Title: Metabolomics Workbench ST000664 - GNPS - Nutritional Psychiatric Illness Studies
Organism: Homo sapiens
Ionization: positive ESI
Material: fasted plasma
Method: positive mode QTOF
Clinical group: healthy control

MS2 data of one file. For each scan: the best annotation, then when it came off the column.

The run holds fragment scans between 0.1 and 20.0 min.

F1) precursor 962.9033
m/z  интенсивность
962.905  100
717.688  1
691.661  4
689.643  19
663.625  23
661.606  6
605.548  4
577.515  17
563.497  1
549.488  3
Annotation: The ion is C61H120NO6+. Likely class: Glycerolipids. RT 11.6 min.

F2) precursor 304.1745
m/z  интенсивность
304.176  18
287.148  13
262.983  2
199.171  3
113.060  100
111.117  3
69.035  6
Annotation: The ion is C14H26NO6+. Likely class: Carboxylic acids and derivatives. RT 13.6 min.

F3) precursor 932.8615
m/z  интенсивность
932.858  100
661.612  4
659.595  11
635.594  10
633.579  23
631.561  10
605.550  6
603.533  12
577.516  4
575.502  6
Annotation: Lipid: TG 56:2 (C59H110O6, [M+NH4]+). RT 11.2 min.

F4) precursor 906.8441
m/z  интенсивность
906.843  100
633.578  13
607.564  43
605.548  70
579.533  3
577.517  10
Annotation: triacylglycerol; TG 54:1; C57H108O6; [M+NH4]+. RT 11.1 min.

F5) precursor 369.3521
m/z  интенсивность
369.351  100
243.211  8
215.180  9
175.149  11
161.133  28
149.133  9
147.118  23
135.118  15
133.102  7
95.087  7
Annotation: The ion is C27H45+. Likely class: Steroids and steroid derivatives. RT 11.0 min.

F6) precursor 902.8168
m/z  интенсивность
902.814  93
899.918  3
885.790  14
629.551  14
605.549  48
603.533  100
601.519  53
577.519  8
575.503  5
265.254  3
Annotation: [M+NH4]+ of TG 54:3, C57H104O6 (rule-based lipid annotation). RT 10.7 min.

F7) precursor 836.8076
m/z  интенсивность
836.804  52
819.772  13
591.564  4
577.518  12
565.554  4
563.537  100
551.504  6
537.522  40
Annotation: Tentative composition C53H106NO5+. RT 11.0 min.

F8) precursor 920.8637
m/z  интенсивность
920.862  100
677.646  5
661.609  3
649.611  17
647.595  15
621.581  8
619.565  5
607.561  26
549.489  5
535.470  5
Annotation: [M+NH4]+ of TG 55:1, C58H110O6 (rule-based lipid annotation). RT 11.3 min.

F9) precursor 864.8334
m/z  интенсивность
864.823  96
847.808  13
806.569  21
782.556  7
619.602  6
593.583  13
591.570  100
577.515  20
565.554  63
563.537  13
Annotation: Tentative composition C55H110NO5+. RT 11.3 min.

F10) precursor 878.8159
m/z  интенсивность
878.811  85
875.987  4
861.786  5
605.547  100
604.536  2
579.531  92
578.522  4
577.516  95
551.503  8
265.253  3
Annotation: Lipid: TG 52:1 (C55H104O6, [M+NH4]+). RT 10.8 min.

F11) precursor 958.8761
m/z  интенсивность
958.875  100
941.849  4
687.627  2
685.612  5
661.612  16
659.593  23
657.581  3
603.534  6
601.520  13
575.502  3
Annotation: Lipid: TG 58:3 (C61H112O6, [M+NH4]+). RT 11.2 min.

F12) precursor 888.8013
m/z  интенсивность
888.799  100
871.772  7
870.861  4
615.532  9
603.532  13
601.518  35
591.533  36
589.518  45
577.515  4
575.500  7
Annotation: [M+NH4]+ of TG 53:3, C56H102O6 (rule-based lipid annotation). RT 10.6 min.

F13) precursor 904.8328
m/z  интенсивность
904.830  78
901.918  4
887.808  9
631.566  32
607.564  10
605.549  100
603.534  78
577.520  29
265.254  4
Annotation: Level 3: TG 54:2 | C57H106O6 | [M+NH4]+. RT 10.9 min.

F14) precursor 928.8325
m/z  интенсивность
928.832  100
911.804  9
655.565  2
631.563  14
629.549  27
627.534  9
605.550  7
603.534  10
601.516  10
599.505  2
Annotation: Level 3: TG 56:4 | C59H106O6 | [M+NH4]+. RT 10.7 min.

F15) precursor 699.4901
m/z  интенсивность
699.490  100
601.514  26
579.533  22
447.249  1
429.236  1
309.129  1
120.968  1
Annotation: C37H73NaO8P+; most likely C37H73O8P as [M+Na]+. No structure assigned. Likely class: Glycerophospholipids. RT 12.9 min.

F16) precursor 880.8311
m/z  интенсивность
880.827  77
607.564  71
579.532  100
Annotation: Lipid: TG 52:0 (C55H106O6, [M+NH4]+). RT 11.1 min.
